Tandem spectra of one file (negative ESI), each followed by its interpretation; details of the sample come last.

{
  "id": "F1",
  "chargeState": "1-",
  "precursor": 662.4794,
  "peak_list": [[227.2021, 100, "C14H27O2-"], [255.2338, 45, "C16H31O2-"], [452.2793, 4, "C21H43NO7P-"], [662.4792, 15, "C35H69NO8P- (precursor)"]]
}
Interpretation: [M-H]- of PE 14:0_16:0, C35H70NO8P (rule-based lipid annotation). Observed at 574 s. Collision energy 25.

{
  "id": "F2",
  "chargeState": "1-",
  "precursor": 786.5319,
  "peak_list": [[78.9581, 17], [152.9955, 37, "C3H6O5P-"], [277.2178, 6, "C18H29O2-"], [281.2495, 100, "C18H33O2-"], [417.2426, 54, "C21H38O6P-"], [435.2533, 21, "C21H40O7P-"], [699.5001, 42, "C39H72O8P- (loss of C3H5NO2)"], [786.5317, 11, "C42H77NO10P- (precursor)"]]
}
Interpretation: [M-H]- of PS 18:1_18:1, C42H78NO10P (rule-based lipid annotation). Double-bond positions are not determined. Observed at 575 s. Collision energy 25.

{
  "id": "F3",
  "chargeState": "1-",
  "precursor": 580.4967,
  "peak_list": [[235.2074, 7, "C16H27O-"], [237.2259, 6], [254.2491, 6, "C16H32NO-"], [255.2337, 6, "C16H31O2-"], [261.2235, 12, "C18H29O-"], [280.2650, 22, "C18H34NO-"], [301.9004, 11], [471.1983, 5], [502.4686, 5], [504.4733, 7], [534.4915, 100, "C34H64NO3- (loss of CH2O2)"]]
}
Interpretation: Composition C35H66NO5-; not identified further. Likely class: Fatty Acyls. Estimated probability 1.00. Observed at 575 s. Collision energy 25.

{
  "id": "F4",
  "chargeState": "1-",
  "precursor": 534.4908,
  "peak_list": [[167.9605, 3], [235.2072, 21, "C16H27O-"], [237.2226, 16, "C16H29O-"], [254.2493, 17, "C16H32NO-"], [255.2328, 12, "C16H31O2-"], [261.2238, 18, "C18H29O-"], [264.2348, 3, "C17H30NO-"], [266.2500, 3, "C17H32NO-"], [280.2656, 67, "C18H34NO-"], [296.2596, 14, "C18H34NO2-"], [486.4709, 5, "C33H60NO- (loss of CH4O2)"], [502.4644, 9, "C33H60NO2- (loss of CH4O)"], [504.4791, 17, "C33H62NO2- (loss of CH2O)"], [534.4911, 100, "C34H64NO3- (precursor)"]]
}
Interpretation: Composition C34H64NO3-; not identified further. Likely class: Sphingolipids. Estimated probability 1.00. Observed at 576 s. Collision energy 25.

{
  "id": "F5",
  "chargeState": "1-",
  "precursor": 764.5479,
  "peak_list": [[227.2020, 9, "C14H27O2-"], [241.2179, 100, "C15H29O2-"], [255.2338, 46, "C16H31O2-"], [269.2496, 10, "C17H33O2-"], [480.3122, 6, "C23H47NO7P-"], [704.5267, 39, "C38H75NO8P- (loss of C2H4O2)"]]
}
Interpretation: phosphatidylcholine; PC 15:0_16:0; C39H78NO8P; [M+HCOO]-. Observed at 577 s. Collision energy 25.

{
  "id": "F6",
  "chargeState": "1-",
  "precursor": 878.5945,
  "peak_list": [[281.2496, 54, "C18H33O2-"], [285.2595, 6, "C21H33-"], [329.2498, 100, "C22H33O2-"], [506.3283, 8], [818.5737, 39, "C47H81NO8P- (loss of C2H4O2)"]]
}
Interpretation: Lipid: PC 18:1_22:5 (C48H84NO8P, [M+HCOO]-). Observed at 577 s. Collision energy 25.

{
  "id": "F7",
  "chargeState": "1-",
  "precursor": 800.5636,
  "peak_list": [[224.0708, 5, "C7H15NO5P-"], [229.1966, 8, "C17H25-"], [281.2502, 4, "C18H33O2-"], [283.2442, 50, "C21H31-"], [327.2343, 100, "C22H31O2-"], [472.3214, 10, "C25H47NO5P-"], [490.3329, 31], [800.5616, 29, "C47H79NO7P- (precursor)"]]
}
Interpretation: Composition C47H79NO7P-; not identified further. Likely class: Glycerophospholipids. Estimated probability 0.98. Observed at 578 s. Collision energy 25.

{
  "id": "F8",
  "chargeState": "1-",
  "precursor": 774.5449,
  "peak_list": [[168.0430, 4, "C4H11NO4P-"], [229.1969, 7, "C17H25-"], [253.2176, 5, "C16H29O2-"], [281.2500, 11, "C18H33O2-"], [282.2528, 7], [283.2439, 46, "C21H31-"], [327.2343, 100, "C22H31O2-"], [446.3064, 10, "C23H45NO5P-"], [464.3167, 31, "C23H47NO6P-"], [714.5553, 5], [774.5463, 29, "C45H77NO7P- (precursor)"]]
}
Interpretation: Composition C45H77NO7P-; not identified further. Likely class: Glycerophospholipids. Estimated probability 0.95. Observed at 578 s. Collision energy 25.

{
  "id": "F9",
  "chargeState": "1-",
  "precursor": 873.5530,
  "peak_list": [[78.9581, 6], [96.9688, 2], [152.9955, 11, "C3H6O5P-"], [223.0017, 8, "C6H8O7P-"], [241.0124, 33, "C6H10O8P-"], [259.0230, 3, "C6H12O9P-"], [269.2498, 8, "C17H33O2-"], [283.2653, 26, "C18H35O2-"], [291.2340, 36, "C19H31O2-"], [297.0397, 6, "C9H14O9P-"], [301.9019, 2], [305.2501, 11, "C20H33O2-"], [315.0503, 2, "C9H16O10P-"], [405.2417, 5, "C20H38O6P-"], [419.2584, 11, "C21H40O6P-"], [427.2259, 2, "C22H36O6P-"], [567.2944, 3, "C26H48O11P-"], [581.3114, 10, "C27H50O11P-"], [589.2799, 2, "C28H46O11P-"], [599.3229, 2, "C27H52O12P-"], [873.5532, 100, "C46H82O13P- (precursor)"]]
}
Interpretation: PI 18:0_19:3, C46H83O13P, [M-H]-; phosphatidylinositol by its class-specific fragments. Observed at 579 s. Collision energy 25.

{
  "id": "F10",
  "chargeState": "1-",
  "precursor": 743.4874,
  "peak_list": [[168.0428, 6], [253.2180, 42, "C16H29O2-"], [254.2214, 26], [255.2337, 41, "C16H31O2-"], [256.2371, 25], [279.2339, 100, "C18H31O2-"], [280.2372, 77], [281.2495, 37, "C18H33O2-"], [282.2528, 28]]
}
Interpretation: Ion formula probably C40H72O10P-. Observed at 580 s. Collision energy 25.

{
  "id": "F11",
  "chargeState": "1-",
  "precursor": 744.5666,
  "peak_list": [[85.0290, 5, "C4H5O2-"], [89.0236, 59], [101.0237, 44], [113.0235, 22], [119.0343, 37, "C4H7O4-"], [131.0341, 5], [143.0346, 7, "C6H7O4-"], [161.0455, 7, "C6H9O5-"], [179.0559, 13, "C6H11O6-"], [253.2177, 11, "C16H29O2-"], [254.2212, 12], [255.2337, 19, "C16H31O2-"], [256.2367, 12], [279.2339, 21, "C18H31O2-"], [280.2369, 27], [280.2672, 6], [281.2445, 17], [282.2513, 11], [283.2551, 5], [536.5065, 100, "C34H66NO3-"], [698.5605, 94, "C40H76NO8- (loss of CH2O2)"]]
}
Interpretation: Composition C41H78NO10-; not identified further. Estimated probability 0.97. Observed at 580 s. Collision energy 25.

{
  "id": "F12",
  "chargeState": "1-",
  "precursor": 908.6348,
  "peak_list": [[89.0236, 57], [101.0237, 40], [113.0238, 27, "C5H5O3-"], [119.0343, 23], [143.0343, 17], [161.0455, 16, "C6H9O5-"], [179.0559, 21, "C6H11O6-"], [301.9054, 8], [538.5201, 26], [682.5651, 16, "C40H76NO7-"], [700.5755, 15, "C40H78NO8-"], [862.6283, 100, "C46H88NO13- (loss of CH2O2)"]]
}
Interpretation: Composition C47H90NO15-; not identified further. Likely class: Sphingolipids. Estimated probability 0.98. Observed at 581 s. Collision energy 25.

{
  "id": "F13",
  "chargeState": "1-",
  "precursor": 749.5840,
  "peak_list": [[78.9583, 6], [168.0428, 24, "C4H11NO4P-"], [689.5633, 100, "C38H78N2O6P- (loss of C2H4O2)"]]
}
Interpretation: Level 3: SM 34:0;O2 | C39H81N2O6P | [M+HCOO]-. Observed at 581 s. Collision energy 25.

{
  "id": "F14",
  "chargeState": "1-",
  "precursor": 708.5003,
  "peak_list": [[259.2438, 8, "C19H31-"], [303.2341, 100, "C20H31O2-"], [404.2586, 5, "C20H39NO5P-"], [422.2694, 14, "C20H41NO6P-"], [708.4998, 14, "C40H71NO7P- (precursor)"]]
}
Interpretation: Likely formula C40H72NO7P ([M-H]-, ion C40H71NO7P-). Estimated probability 0.99. Observed at 584 s. Collision energy 25.

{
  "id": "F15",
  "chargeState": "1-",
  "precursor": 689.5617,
  "peak_list": [[78.9581, 6], [140.0114, 5, "C2H7NO4P-"], [168.0430, 19, "C4H11NO4P-"], [253.2181, 100, "C16H29O2-"], [254.2215, 75], [255.2337, 34, "C16H31O2-"], [256.2371, 24], [281.2494, 6, "C18H33O2-"], [282.2527, 7], [689.5588, 36, "C38H78N2O6P- (precursor)"]]
}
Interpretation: Composition C38H78N2O6P-; not identified further. This ion alone may not settle the call. Estimated probability 0.94. Observed at 584 s. Collision energy 25.

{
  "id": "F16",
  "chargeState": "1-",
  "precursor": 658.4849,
  "peak_list": [[227.2018, 5, "C14H27O2-"], [239.2025, 20, "C15H27O2-"], [253.2182, 100, "C16H29O2-"], [257.1254, 5], [281.2509, 7], [422.2711, 7], [539.9098, 5], [658.4833, 27, "C36H69NO7P- (precursor)"]]
}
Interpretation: Likely formula C36H70NO7P ([M-H]-, ion C36H69NO7P-). Likely class: Glycerophospholipids. Estimated probability 0.99. Observed at 585 s. Collision energy 25.

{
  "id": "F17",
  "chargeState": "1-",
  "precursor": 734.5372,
  "peak_list": [[227.2020, 100, "C14H27O2-"], [464.3166, 8, "C23H47NO6P-"], [674.5157, 33, "C37H73NO7P- (loss of C2H4O2)"]]
}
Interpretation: Composition C39H77NO9P-; not identified further. Likely class: Glycerophospholipids. Estimated probability 0.97. Observed at 585 s. Collision energy 25.

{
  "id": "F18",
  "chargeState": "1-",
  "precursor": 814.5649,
  "peak_list": [[255.2337, 33, "C16H31O2-"], [277.2190, 5, "C18H29O2-"], [281.2492, 6, "C18H33O2-"], [283.2462, 7], [291.2342, 100, "C19H31O2-"], [305.2503, 11, "C20H33O2-"], [307.2642, 10], [327.2346, 12, "C22H31O2-"], [480.3141, 7], [754.5441, 32]]
}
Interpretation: Lipid: PC 16:0_19:3 (C43H80NO8P, [M+HCOO]-). Observed at 587 s. Collision energy 25.

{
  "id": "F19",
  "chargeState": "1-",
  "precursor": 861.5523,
  "peak_list": [[78.9584, 5, "O3P-"], [152.9955, 9, "C3H6O5P-"], [223.0017, 7, "C6H8O7P-"], [241.0125, 35, "C6H10O8P-"], [241.0404, 2], [255.2342, 4, "C16H31O2-"], [259.0245, 2], [279.2339, 36, "C18H31O2-"], [281.2499, 2, "C18H33O2-"], [283.2662, 26], [284.2476, 2], [297.0392, 5, "C9H14O9P-"], [307.2672, 6], [315.0500, 2, "C9H16O10P-"], [327.2340, 8, "C22H31O2-"], [328.2369, 6], [391.2253, 2], [415.2286, 2, "C28H31O3-"], [419.2585, 13, "C21H40O6P-"], [490.3319, 2], [491.3337, 2], [577.2827, 2], [581.3115, 12, "C27H50O11P-"], [599.3212, 3, "C27H52O12P-"], [801.5634, 6], [861.5533, 100, "C45H82O13P- (precursor)"]]
}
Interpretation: Head-group and chain ions give phosphatidylinositol: PI 18:0_18:2, C45H83O13P, [M-H]-. Observed at 587 s. Collision energy 25.

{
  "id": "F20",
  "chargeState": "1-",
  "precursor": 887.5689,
  "peak_list": [[78.9582, 5], [152.9953, 10, "C3H6O5P-"], [223.0017, 9, "C6H8O7P-"], [241.0124, 33, "C6H10O8P-"], [259.0231, 2, "C6H12O9P-"], [281.2495, 27, "C18H33O2-"], [283.2651, 8, "C18H35O2-"], [297.0395, 5, "C9H14O9P-"], [305.2500, 7, "C20H33O2-"], [307.2652, 32, "C20H35O2-"], [315.0506, 2, "C9H16O10P-"], [417.2430, 14, "C21H38O6P-"], [419.2595, 3, "C28H35O3-"], [443.2586, 2, "C23H40O6P-"], [579.2962, 12, "C27H48O11P-"], [581.3104, 3, "C27H50O11P-"], [597.3060, 2, "C27H50O12P-"], [605.3117, 2, "C29H50O11P-"], [887.5687, 100, "C47H84O13P- (precursor)"]]
}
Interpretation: PI 18:1_20:2, C47H85O13P, [M-H]-; phosphatidylinositol by its class-specific fragments. Observed at 587 s. Collision energy 25.

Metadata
Source: Homo sapiens
Acquired on: ABI Sciex 6600 TripleTOF
Sample: strain: PLC/PRF/5 (PLC) hepatocellular carcinoma cell line; material: Cultured cells; genotype: circLARP2 knockout; chromatography: HILIC; ACQUITY UPLC BEH Amide (100 x 2.1mm,1.7um)
Title: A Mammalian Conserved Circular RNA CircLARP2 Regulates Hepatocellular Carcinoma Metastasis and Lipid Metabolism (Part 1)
